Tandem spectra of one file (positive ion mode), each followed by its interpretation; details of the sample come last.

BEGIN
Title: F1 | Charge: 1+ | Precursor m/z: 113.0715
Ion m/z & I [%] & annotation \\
68.0504 & 7 & C4H6N+ loss of CH3NO \\
86.0608 & 1 &  \\
95.0611 & 100 & C5H7N2+ loss of H2O \\
96.0582 & 1 &  \\
96.0643 & 10 &  \\
113.0716 & 51 & C5H9N2O+ precursor \\
END
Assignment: Ion C5H9N2O+, likely [M+H]+ of C5H8N2O; structure open. RT 0.7 min.
Structure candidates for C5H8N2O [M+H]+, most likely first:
  0.25 OCCc1c[nH]cn1
  0.75 not listed

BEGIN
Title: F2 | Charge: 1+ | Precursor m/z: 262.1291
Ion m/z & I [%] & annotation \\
72.0816 & 57 & C4H10N+ loss of C7H10O6 \\
84.0815 & 33 & C5H10N+ loss of C6H10O6 \\
85.0292 & 12 & C4H5O2+ loss of C7H15NO4 \\
87.0322 & 13 &  \\
97.0292 & 15 & C5H5O2+ loss of C6H15NO4 \\
102.0920 & 13 & C5H12NO+ loss of C6H8O5 \\
118.0868 & 32 & C5H12NO2+ loss of C6H8O4 \\
127.0395 & 16 & C6H7O3+ loss of C5H13NO3 \\
130.0868 & 23 & C6H12NO2+ loss of C5H8O4 \\
198.1130 & 26 & C10H16NO3+ loss of CH2O2 + H2O \\
216.1236 & 77 & C10H18NO4+ loss of CH2O2 \\
234.1342 & 12 & C10H20NO5+ loss of CO \\
244.1186 & 60 & C11H18NO5+ loss of H2O \\
262.1292 & 100 & C11H20NO6+ precursor \\
END
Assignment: Ion formula C11H20NO6+; adduct and structure open. Likely class: Carboxylic acids and derivatives. RT 0.7 min.

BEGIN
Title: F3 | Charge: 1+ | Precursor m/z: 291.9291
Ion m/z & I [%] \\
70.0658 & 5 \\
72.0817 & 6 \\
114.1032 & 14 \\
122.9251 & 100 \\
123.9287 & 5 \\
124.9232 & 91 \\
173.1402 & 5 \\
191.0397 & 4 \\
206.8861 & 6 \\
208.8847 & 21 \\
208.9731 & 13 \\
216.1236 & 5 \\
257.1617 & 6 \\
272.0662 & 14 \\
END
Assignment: No annotation. RT 0.6 min.

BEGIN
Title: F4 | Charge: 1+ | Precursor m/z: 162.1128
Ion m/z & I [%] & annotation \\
60.0817 & 12 & C3H10N+ loss of C4H6O3 \\
61.0294 & 11 & C2H5O2+ loss of C5H11NO \\
69.0343 & 35 & C4H5O+ loss of C3H11NO2 \\
73.0657 & 14 & C4H9O+ loss of C3H7NO2 \\
84.0815 & 12 & C5H10N+ loss of C2H6O3 \\
85.0292 & 67 & C4H5O2+ loss of C3H11NO \\
87.0448 & 14 & C4H7O2+ loss of C3H9NO \\
90.0557 & 14 & C3H8NO2+ loss of C4H8O \\
97.0291 & 15 &  \\
98.0607 & 13 & C5H8NO+ loss of C2H8O2 \\
102.0920 & 42 & C5H12NO+ loss of C2H4O2 \\
103.0396 & 19 & C4H7O3+ loss of C3H9N \\
127.0396 & 14 &  \\
162.1129 & 100 & C7H16NO3+ precursor \\
END
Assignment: Ion formula C7H16NO3+; adduct and structure open. RT 0.7 min.

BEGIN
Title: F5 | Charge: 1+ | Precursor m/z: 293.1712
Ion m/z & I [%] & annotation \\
70.0660 & 82 & C4H8N+ \\
72.0817 & 19 & C4H10N+ \\
84.0816 & 15 & C5H10N+ \\
112.0764 & 51 & C6H10NO+ loss of C6H15NO5 \\
114.0920 & 77 & C6H12NO+ loss of C6H13NO5 \\
143.1186 & 16 & C7H15N2O+ loss of C5H10O5 \\
150.0917 & 15 & C9H12NO+ loss of C3H13NO5 \\
209.1291 & 100 & C11H17N2O2+ loss of CH8O4 \\
210.1323 & 20 &  \\
257.1504 & 14 & C12H21N2O4+ loss of 2 H2O \\
275.1317 & 15 &  \\
275.1609 & 41 & C12H23N2O5+ loss of H2O \\
276.1090 & 35 &  \\
293.1722 & 45 & C12H25N2O6+ precursor \\
END
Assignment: Ion C12H25N2O6+, likely [M+H]+ of C12H24N2O6; structure open. Likely class: Organooxygen compounds. RT 0.8 min.
Structure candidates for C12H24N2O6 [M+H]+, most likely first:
  0.16 CC(=O)NCCCCNCC(=O)C(O)C(O)C(O)CO (in silico)
  0.84 not listed

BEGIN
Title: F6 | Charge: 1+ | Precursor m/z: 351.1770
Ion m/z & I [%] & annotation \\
70.0660 & 33 & C4H8N+ \\
81.0342 & 12 & C5H5O+ \\
84.0816 & 100 & C5H10N+ \\
96.0451 & 10 & C5H6NO+ \\
110.0608 & 13 & C6H8NO+ \\
112.0763 & 42 & C6H10NO+ \\
126.0919 & 45 & C7H12NO+ \\
128.0712 & 29 & C6H10NO2+ \\
267.1347 & 83 & C13H19N2O4+ loss of CH8O4 \\
268.1384 & 14 &  \\
297.1451 & 18 & C14H21N2O5+ loss of 3 H2O \\
315.1559 & 18 & C14H23N2O6+ loss of 2 H2O \\
333.1667 & 52 & C14H25N2O7+ loss of H2O \\
351.1801 & 46 & C14H27N2O8+ precursor \\
END
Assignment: Ion C14H27N2O8+, likely [M+H]+ of C14H26N2O8; structure open. RT 0.8 min.

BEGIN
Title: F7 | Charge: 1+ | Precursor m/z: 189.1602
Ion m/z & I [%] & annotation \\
57.0456 & 8 & C2H5N2+ loss of C7H16O2 \\
70.0659 & 100 & C4H8N+ loss of C5H13NO2 \\
72.0816 & 21 & C4H10N+ loss of C5H11NO2 \\
73.0849 & 8 &  \\
74.0721 & 49 &  \\
84.0815 & 21 & C5H10N+ loss of C4H11NO2 \\
115.0872 & 11 & C5H11N2O+ loss of C4H10O \\
116.0712 & 66 & C5H10NO2+ loss of C4H11N \\
130.0868 & 15 & C6H12NO2+ loss of C3H9N \\
133.0977 & 8 & C5H13N2O2+ loss of C4H8 \\
144.1135 & 27 &  \\
158.0928 & 12 &  \\
172.1088 & 10 &  \\
189.1607 & 8 & C9H21N2O2+ precursor \\
END
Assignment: Ion formula C9H21N2O2+; adduct and structure open. Likely class: Carboxylic acids and derivatives. RT 0.7 min.

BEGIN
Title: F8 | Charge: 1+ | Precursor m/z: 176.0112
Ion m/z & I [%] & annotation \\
70.0660 & 2 &  \\
71.0693 & 1 &  \\
113.0714 & 2 &  \\
132.0215 & 100 & C6H7KN+ loss of CO2 \\
133.0250 & 12 &  \\
149.0127 & 3 &  \\
150.0321 & 2 &  \\
159.0766 & 1 &  \\
167.0233 & 1 &  \\
176.0114 & 27 & C7H7KNO2+ precursor \\
END
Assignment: Ion formula C7H7KNO2+; adduct and structure open. Another ion of the same compound would help confirm this. RT 0.7 min.

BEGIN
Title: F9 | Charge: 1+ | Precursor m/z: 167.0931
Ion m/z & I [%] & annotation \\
73.0290 & 4 &  \\
74.0245 & 15 &  \\
81.0455 & 60 & C4H5N2+ loss of C3H6N2O \\
84.9606 & 14 &  \\
96.0451 & 30 & C5H6NO+ loss of C2H5N3 \\
109.0400 & 4 & C5H5N2O+ loss of C2H6N2 \\
122.0718 & 61 & C6H8N3+ loss of CH3NO \\
122.0968 & 5 &  \\
123.0753 & 6 &  \\
124.0398 & 29 &  \\
139.0982 & 66 & C6H11N4+ loss of CO \\
150.0552 & 7 &  \\
150.0665 & 10 & C7H8N3O+ loss of NH3 \\
167.0932 & 100 & C7H11N4O+ precursor \\
END
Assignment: Ion C7H11N4O+, likely [M+H]+ of C7H10N4O; structure open. RT 0.8 min.
Structure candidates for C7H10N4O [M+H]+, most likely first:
  0.41 4-amino-5-formamidomethyl-2-methylpyrimidine, Cc1ncc(CNC=O)c(N)n1
  0.59 not listed

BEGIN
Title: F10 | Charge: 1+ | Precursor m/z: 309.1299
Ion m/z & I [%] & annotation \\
81.0342 & 30 & C5H5O+ \\
84.0451 & 43 & C4H6NO+ \\
84.0816 & 58 & C5H10N+ \\
97.0292 & 66 & C5H5O2+ \\
130.0505 & 85 & C5H8NO3+ loss of C6H13NO5 \\
130.0867 & 29 & C6H12NO2+ loss of C5H9NO6 \\
170.0638 & 28 &  \\
188.0749 & 29 &  \\
208.0609 & 42 & C10H10NO4+ loss of CH11NO4 \\
225.0878 & 54 & C10H13N2O4+ loss of CH8O4 \\
273.1091 & 100 & C11H17N2O6+ loss of 2 H2O \\
291.1197 & 58 & C11H19N2O7+ loss of H2O \\
292.1030 & 47 &  \\
309.1312 & 38 & C11H21N2O8+ precursor \\
END
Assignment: Ion C11H21N2O8+, likely [M+H]+ of C11H20N2O8; structure open. RT 0.7 min.
Structure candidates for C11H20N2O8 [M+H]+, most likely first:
  0.14 NC(=O)CCC(NCC(=O)C(O)C(O)C(O)CO)C(=O)O
  0.86 not listed

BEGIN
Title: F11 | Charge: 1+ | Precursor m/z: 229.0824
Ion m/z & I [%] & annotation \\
60.0817 & 18 & C3H10N+ loss of C6H3NO5 \\
70.0660 & 79 & C4H8N+ loss of C5H5NO5 \\
87.0448 & 19 & C4H7O2+ loss of C5H6N2O3 \\
95.0611 & 20 & C5H7N2+ loss of C4H6O5 \\
96.0690 & 19 &  \\
98.0607 & 19 & C5H8NO+ loss of C4H5NO4 \\
100.0764 & 56 & C5H10NO+ loss of C4H3NO4 \\
125.0716 & 17 & C6H9N2O+ loss of C3H4O4 \\
139.0869 & 19 & C7H11N2O+ loss of C2H2O4 \\
142.0867 & 100 & C7H12NO2+ loss of C2HNO3 \\
169.0613 & 27 & C7H9N2O3+ loss of C2H4O2 \\
183.0771 & 22 & C8H11N2O3+ loss of CH2O2 \\
212.0908 & 17 &  \\
229.0825 & 65 & C9H13N2O5+ precursor \\
END
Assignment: Ion C9H13N2O5+, likely [M+H]+ of C9H12N2O5; structure open. RT 0.8 min.

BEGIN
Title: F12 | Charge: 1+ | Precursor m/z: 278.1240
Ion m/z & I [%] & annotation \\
70.0660 & 15 & C4H8N+ \\
97.0292 & 18 & C5H5O2+ loss of C6H15NO5 \\
98.0607 & 10 & C5H8NO+ loss of C6H12O6 \\
100.0764 & 20 & C5H10NO+ loss of C6H10O6 \\
116.0712 & 22 & C5H10NO2+ loss of C6H10O5 \\
128.0711 & 33 & C6H10NO2+ loss of C5H10O5 \\
214.1079 & 16 & C10H16NO4+ loss of CH2O2 + H2O \\
232.1186 & 17 & C10H18NO5+ loss of CH2O2 \\
242.1029 & 34 & C11H16NO5+ loss of 2 H2O \\
248.1137 & 10 & C10H18NO6+ loss of CH2O \\
260.0779 & 12 &  \\
260.1137 & 100 & C11H18NO6+ loss of H2O \\
261.1169 & 18 &  \\
278.1243 & 52 & C11H20NO7+ precursor \\
END
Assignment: Ion formula C11H20NO7+; adduct and structure open. Likely class: Carboxylic acids and derivatives. RT 0.7 min.

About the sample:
Sample origin: Cyrtopodium glutiniferum
MS platform: Q Exactive Plus
Preparation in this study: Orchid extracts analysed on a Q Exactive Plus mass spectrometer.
Data set: Cyrtopodium glutiniferum Atlantic Forest
MassIVE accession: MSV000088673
